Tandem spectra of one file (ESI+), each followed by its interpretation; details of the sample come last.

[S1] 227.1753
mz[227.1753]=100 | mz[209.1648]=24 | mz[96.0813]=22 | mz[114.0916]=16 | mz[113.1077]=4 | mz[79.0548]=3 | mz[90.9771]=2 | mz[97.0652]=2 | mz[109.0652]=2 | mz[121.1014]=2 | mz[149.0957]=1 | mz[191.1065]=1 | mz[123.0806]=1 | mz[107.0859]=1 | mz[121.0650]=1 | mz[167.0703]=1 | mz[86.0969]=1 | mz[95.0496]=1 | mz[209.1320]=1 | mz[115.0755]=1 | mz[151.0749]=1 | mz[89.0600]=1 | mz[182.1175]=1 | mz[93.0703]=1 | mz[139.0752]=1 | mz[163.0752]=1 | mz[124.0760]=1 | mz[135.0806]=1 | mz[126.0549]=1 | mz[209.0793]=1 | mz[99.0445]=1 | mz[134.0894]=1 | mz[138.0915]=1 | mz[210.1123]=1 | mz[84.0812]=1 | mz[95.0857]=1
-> Composition C12H23N2O2+; not identified further. Confidence 1.00. tR 2.5 min.
Assigned peaks: 79.0548: C6H7+; 96.0813: C6H10N+; 97.0652: C6H9O+; 107.0859: C8H11+; 109.0652: C7H9O+; 113.1077: C6H13N2+; 114.0916: C6H12NO+; 121.0650: C8H9O+; 149.0957: C10H13O+; 209.1648: C12H21N2O+; 227.1753: C12H23N2O2+ precursor

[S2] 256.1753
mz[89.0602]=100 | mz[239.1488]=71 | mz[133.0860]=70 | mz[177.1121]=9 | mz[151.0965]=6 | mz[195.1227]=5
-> [M+NH4]+ of C10H22O6: pentaethylene glycol, OCCOCCOCCOCCOCCO. Likely class: Organooxygen compounds. Confidence 0.91. tR 2.5 min.
Candidates for C10H22O6 [M+NH4]+, with the chance of each: pentaethylene glycol, OCCOCCOCCOCCOCCO, p=91%; other, p=9%
Assigned peaks: 89.0602: C4H9O2+; 133.0860: C6H13O3+; 151.0965: C6H15O4+; 177.1121: C8H17O4+; 195.1227: C8H19O5+; 239.1488: C10H23O6+

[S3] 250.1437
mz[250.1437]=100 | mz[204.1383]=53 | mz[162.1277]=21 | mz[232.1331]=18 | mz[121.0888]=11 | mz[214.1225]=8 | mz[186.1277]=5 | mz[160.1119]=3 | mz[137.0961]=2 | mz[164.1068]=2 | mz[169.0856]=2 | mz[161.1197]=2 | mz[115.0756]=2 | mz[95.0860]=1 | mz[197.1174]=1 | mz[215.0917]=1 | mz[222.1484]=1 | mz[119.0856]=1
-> Composition C14H20NO3+; not identified further. Confidence 1.00. tR 2.6 min.
Assigned peaks: 160.1119: C11H14N+; 162.1277: C11H16N+; 186.1277: C13H16N+; 204.1383: C13H18NO+; 214.1225: C14H16NO+; 232.1331: C14H18NO2+; 250.1437: C14H20NO3+ precursor

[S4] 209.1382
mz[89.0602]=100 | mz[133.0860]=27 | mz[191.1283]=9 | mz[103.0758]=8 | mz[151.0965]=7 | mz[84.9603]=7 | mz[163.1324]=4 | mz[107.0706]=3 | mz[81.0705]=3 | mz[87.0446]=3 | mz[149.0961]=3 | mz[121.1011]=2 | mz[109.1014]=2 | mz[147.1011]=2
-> Likely formula C9H20O5 ([M+H]+, ion C9H21O5+). Likely class: Organooxygen compounds. Confidence 0.96. tR 2.6 min.
Assigned peaks: 89.0602: C4H9O2+; 103.0758: C5H11O2+; 133.0860: C6H13O3+; 151.0965: C6H15O4+; 191.1283: C9H19O4+

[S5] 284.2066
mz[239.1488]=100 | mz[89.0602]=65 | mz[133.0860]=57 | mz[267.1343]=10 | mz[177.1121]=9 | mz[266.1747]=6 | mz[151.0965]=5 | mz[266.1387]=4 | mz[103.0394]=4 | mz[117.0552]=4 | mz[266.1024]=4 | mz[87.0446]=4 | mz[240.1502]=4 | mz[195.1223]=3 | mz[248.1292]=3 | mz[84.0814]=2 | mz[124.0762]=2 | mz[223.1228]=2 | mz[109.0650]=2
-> Likely formula C12H26O6 ([M+NH4]+, ion C12H30NO6+). Confidence 0.91. tR 2.6 min.
Candidates for C12H26O6 [M+NH4]+, with the chance of each: 3,6,9,12,15-Pentaoxaheptadecan-1-ol, CCOCCOCCOCCOCCOCCO, p=41%; other, p=59%
Assigned peaks: 89.0602: C4H9O2+; 103.0394: C4H7O3+; 133.0860: C6H13O3+; 151.0965: C6H15O4+; 239.1488: C10H23O6+

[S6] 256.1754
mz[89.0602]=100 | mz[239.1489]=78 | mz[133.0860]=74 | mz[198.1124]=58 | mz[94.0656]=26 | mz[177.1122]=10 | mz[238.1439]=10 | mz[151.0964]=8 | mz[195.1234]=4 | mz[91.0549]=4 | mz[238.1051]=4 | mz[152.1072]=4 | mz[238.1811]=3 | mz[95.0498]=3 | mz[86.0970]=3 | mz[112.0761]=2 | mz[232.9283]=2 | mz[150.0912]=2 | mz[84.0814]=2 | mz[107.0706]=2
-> Composition C10H26NO6+; not identified further. Likely class: Organooxygen compounds. Confidence 1.00. tR 2.6 min.
Assigned peaks: 89.0602: C4H9O2+; 91.0549: C7H7+; 133.0860: C6H13O3+; 151.0964: C6H15O4+; 177.1122: C8H17O4+; 195.1234: C8H19O5+; 239.1489: C10H23O6+

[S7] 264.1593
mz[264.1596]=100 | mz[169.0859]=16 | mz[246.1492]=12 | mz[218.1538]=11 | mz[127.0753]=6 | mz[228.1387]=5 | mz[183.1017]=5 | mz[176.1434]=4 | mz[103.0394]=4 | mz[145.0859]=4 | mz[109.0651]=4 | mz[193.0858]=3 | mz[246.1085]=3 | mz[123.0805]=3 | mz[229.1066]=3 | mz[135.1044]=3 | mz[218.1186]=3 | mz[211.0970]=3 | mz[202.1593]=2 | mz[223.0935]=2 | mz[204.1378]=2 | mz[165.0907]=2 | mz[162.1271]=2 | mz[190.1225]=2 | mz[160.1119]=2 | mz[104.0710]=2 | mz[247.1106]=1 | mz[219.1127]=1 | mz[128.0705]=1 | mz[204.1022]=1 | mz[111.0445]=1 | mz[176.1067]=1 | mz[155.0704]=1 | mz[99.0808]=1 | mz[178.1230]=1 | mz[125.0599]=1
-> Likely formula C15H21NO3 ([M+H]+, ion C15H22NO3+). Confidence 0.80. tR 2.6 min.
Assigned peaks: 99.0808: C6H11O+; 103.0394: C4H7O3+; 104.0710: C4H10NO2+; 109.0651: C7H9O+; 111.0445: C6H7O2+; 125.0599: C7H9O2+; 127.0753: C7H11O2+; 128.0705: C6H10NO2+; 135.1044: C9H13N+•; 145.0859: C7H13O3+; 155.0704: C8H11O3+; 160.1119: C11H14N+; 162.1271: C11H16N+; 165.0907: C10H13O2+; 169.0859: C9H13O3+; 176.1067: C11H14NO+; 176.1434: C12H18N+; 178.1230: C11H16NO+; 183.1017: C10H15O3+; 190.1225: C12H16NO+; 193.0858: C11H13O3+; 202.1593: C14H20N+; 204.1022: C12H14NO2+; 204.1378: C13H18NO+; 218.1186: C13H16NO2+; 218.1538: C14H20NO+; 228.1387: C15H18NO+; 246.1492: C15H20NO2+; 264.1596: C15H22NO3+ precursor

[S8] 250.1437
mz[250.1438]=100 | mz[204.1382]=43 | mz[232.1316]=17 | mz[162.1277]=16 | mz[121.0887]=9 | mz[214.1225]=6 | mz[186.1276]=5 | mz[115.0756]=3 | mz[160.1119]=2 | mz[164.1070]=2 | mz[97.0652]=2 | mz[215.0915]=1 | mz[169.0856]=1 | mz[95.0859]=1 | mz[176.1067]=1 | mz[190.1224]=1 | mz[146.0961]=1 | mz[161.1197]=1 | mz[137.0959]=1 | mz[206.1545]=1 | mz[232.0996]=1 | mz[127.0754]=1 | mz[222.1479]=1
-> Composition C14H20NO3+; not identified further. Confidence 1.00. tR 2.7 min.
Assigned peaks: 115.0756: C6H11O2+; 160.1119: C11H14N+; 162.1277: C11H16N+; 164.1070: C10H14NO+; 186.1276: C13H16N+; 204.1382: C13H18NO+; 214.1225: C14H16NO+; 250.1438: C14H20NO3+ precursor

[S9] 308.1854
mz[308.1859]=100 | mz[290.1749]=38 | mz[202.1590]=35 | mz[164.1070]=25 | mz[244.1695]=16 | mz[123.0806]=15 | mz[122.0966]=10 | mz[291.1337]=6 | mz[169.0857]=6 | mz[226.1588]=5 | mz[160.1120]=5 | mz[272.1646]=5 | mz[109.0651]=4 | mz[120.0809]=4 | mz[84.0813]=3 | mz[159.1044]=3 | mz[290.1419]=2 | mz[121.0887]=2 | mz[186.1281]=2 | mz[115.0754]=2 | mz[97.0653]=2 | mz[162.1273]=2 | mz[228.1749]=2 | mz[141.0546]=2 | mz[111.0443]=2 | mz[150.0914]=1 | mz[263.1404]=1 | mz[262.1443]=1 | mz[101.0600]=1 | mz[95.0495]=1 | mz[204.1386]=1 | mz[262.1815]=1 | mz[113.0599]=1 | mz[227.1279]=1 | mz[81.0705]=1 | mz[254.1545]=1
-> Likely formula C17H25NO4 ([M+H]+, ion C17H26NO4+). Confidence 0.96. tR 2.7 min.
Assigned peaks: 84.0813: C5H10N+; 97.0653: C6H9O+; 109.0651: C7H9O+; 111.0443: C6H7O2+; 115.0754: C6H11O2+; 120.0809: C8H10N+; 122.0966: C8H12N+; 141.0546: C7H9O3+; 160.1120: C11H14N+; 162.1273: C11H16N+; 164.1070: C10H14NO+; 169.0857: C9H13O3+; 186.1281: C13H16N+; 202.1590: C14H20N+; 226.1588: C16H20N+; 228.1749: C16H22N+; 244.1695: C16H22NO+; 272.1646: C17H22NO2+; 290.1749: C17H24NO3+; 308.1859: C17H26NO4+ precursor

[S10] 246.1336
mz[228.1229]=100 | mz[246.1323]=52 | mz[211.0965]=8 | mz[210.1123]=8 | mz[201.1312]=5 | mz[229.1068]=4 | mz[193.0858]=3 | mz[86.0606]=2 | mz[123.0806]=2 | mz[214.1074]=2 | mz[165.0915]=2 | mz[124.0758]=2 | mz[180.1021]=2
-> No annotation. tR 2.7 min.

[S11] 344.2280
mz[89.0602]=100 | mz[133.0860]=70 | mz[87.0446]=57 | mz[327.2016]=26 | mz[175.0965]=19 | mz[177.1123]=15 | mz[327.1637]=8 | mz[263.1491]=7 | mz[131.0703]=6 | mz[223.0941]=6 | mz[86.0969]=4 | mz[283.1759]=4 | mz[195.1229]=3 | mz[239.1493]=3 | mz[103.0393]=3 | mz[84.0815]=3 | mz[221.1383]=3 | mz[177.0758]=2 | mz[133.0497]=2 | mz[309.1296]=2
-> [M+NH4]+ of C14H30O8: heptaethylene glycol, OCCOCCOCCOCCOCCOCCOCCO. Likely class: Organooxygen compounds. Confidence 0.91. tR 2.7 min.
Candidates for C14H30O8 [M+NH4]+, with the chance of each: heptaethylene glycol, OCCOCCOCCOCCOCCOCCOCCO, p=91%; other, p=9%
Assigned peaks: 87.0446: C4H7O2+; 89.0602: C4H9O2+; 131.0703: C6H11O3+; 133.0860: C6H13O3+; 175.0965: C8H15O4+; 177.1123: C8H17O4+; 263.1491: C12H23O6+; 283.1759: C12H27O7+; 327.2016: C14H31O8+

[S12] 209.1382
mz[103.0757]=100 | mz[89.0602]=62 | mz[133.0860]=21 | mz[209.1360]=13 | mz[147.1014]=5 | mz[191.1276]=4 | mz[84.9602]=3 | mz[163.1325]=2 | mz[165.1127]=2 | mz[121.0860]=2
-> Composition C9H21O5+; not identified further. Likely class: Organooxygen compounds. Confidence 1.00. tR 2.8 min.
Assigned peaks: 89.0602: C4H9O2+; 103.0757: C5H11O2+; 133.0860: C6H13O3+; 147.1014: C7H15O3+; 191.1276: C9H19O4+

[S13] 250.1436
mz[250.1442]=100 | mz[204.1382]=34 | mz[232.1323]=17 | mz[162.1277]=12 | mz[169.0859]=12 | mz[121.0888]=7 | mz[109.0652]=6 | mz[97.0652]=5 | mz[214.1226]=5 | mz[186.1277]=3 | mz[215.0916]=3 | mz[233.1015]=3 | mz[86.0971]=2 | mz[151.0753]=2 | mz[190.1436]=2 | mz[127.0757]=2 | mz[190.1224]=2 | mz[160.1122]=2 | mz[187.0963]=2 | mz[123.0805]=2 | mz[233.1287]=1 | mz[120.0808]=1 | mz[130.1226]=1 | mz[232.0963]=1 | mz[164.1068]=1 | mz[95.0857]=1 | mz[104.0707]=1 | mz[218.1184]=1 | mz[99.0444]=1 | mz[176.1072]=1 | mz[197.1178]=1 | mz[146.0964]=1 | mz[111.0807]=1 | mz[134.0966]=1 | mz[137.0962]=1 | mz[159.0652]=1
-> Composition C14H20NO3+; not identified further. Confidence 0.99. tR 2.8 min.
Assigned peaks: 86.0971: C5H12N+; 97.0652: C6H9O+; 109.0652: C7H9O+; 120.0808: C8H10N+; 127.0757: C7H11O2+; 151.0753: C9H11O2+; 160.1122: C11H14N+; 162.1277: C11H16N+; 169.0859: C9H13O3+; 186.1277: C13H16N+; 190.1224: C12H16NO+; 204.1382: C13H18NO+; 214.1226: C14H16NO+; 250.1442: C14H20NO3+ precursor

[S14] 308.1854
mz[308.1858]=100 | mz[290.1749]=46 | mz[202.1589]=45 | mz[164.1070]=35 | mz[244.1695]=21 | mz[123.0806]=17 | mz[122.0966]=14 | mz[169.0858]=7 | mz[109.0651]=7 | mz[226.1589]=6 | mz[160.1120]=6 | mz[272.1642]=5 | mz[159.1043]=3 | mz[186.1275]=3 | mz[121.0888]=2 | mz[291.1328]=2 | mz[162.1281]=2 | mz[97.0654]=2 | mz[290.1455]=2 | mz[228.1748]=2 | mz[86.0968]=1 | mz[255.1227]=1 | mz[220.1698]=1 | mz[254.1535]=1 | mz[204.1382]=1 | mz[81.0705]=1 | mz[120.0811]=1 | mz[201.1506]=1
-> Likely formula C17H25NO4 ([M+H]+, ion C17H26NO4+). Confidence 0.97. tR 2.8 min.
Assigned peaks: 109.0651: C7H9O+; 122.0966: C8H12N+; 160.1120: C11H14N+; 164.1070: C10H14NO+; 169.0858: C9H13O3+; 186.1275: C13H16N+; 202.1589: C14H20N+; 226.1589: C16H20N+; 244.1695: C16H22NO+; 272.1642: C17H22NO2+; 290.1749: C17H24NO3+; 308.1858: C17H26NO4+ precursor

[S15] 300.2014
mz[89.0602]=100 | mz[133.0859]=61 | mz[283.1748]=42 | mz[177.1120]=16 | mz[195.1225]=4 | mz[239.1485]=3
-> [M+NH4]+ of C12H26O7: Hexaethylene glycol, OCCOCCOCCOCCOCCOCCO. Likely class: Organooxygen compounds. Confidence 0.95. tR 2.8 min.
Candidates for C12H26O7 [M+NH4]+, with the chance of each: Hexaethylene glycol, OCCOCCOCCOCCOCCOCCO, p=95%; other, p=5%
Assigned peaks: 89.0602: C4H9O2+; 133.0859: C6H13O3+; 283.1748: C12H27O7+

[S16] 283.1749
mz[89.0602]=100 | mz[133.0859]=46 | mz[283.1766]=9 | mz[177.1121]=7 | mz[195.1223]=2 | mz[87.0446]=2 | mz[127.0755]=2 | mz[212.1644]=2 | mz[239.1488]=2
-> [M+H]+, C12H26O7, OCCOCCOCCOCCOCCOCCO, Hexaethylene glycol [level 2]. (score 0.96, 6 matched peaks) Co-elutes with S15, which gives this ion as a fragment: possibly formed in the source. tR 2.8 min.
Assigned peaks: 87.0446: C4H7O2+; 89.0602: C4H9O2+; 133.0859: C6H13O3+; 177.1121: C8H17O4+; 195.1223: C8H19O5+; 239.1488: C10H23O6+; 283.1766: C12H27O7+ precursor

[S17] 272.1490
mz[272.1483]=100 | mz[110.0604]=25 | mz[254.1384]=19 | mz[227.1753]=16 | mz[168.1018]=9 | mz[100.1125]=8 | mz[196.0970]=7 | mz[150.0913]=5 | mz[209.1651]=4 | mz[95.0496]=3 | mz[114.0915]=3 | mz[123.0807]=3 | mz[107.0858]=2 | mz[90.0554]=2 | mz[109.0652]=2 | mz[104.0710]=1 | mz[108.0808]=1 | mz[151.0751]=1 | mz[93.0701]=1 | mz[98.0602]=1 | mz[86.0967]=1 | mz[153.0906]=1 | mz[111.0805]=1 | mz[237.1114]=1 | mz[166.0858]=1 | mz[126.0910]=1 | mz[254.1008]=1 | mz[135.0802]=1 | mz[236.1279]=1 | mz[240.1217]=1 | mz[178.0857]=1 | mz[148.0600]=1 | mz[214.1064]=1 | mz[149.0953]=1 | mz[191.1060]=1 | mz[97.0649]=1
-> Composition C13H22NO5+; not identified further. Confidence 0.98. tR 2.8 min.
Assigned peaks: 86.0967: C5H12N+; 90.0554: C3H8NO2+; 93.0701: C7H9+; 95.0496: C6H7O+; 98.0602: C5H8NO+; 100.1125: C6H14N+; 104.0710: C4H10NO2+; 107.0858: C8H11+; 108.0808: C7H10N+; 109.0652: C7H9O+; 110.0604: C6H8NO+; 111.0805: C7H11O+; 114.0915: C6H12NO+; 126.0910: C7H12NO+; 150.0913: C9H12NO+; 151.0751: C9H11O2+; 153.0906: C9H13O2+; 166.0858: C9H12NO2+; 168.1018: C9H14NO2+; 196.0970: C10H14NO3+; 254.1384: C13H20NO4+; 272.1483: C13H22NO5+ precursor

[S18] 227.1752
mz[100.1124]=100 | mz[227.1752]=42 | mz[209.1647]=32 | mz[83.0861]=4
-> Composition C12H23N2O2+; not identified further. Confidence 1.00. tR 2.8 min.
Assigned peaks: 83.0861: C6H11+; 100.1124: C6H14N+; 209.1647: C12H21N2O+; 227.1752: C12H23N2O2+ precursor

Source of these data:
Source given for the study: environmental samples
MS platform: Q Exactive
Preparation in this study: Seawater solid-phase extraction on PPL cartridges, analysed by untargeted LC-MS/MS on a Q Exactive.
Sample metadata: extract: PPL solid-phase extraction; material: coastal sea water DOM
Title: Coastla Survey from Algoa Bay South Africa
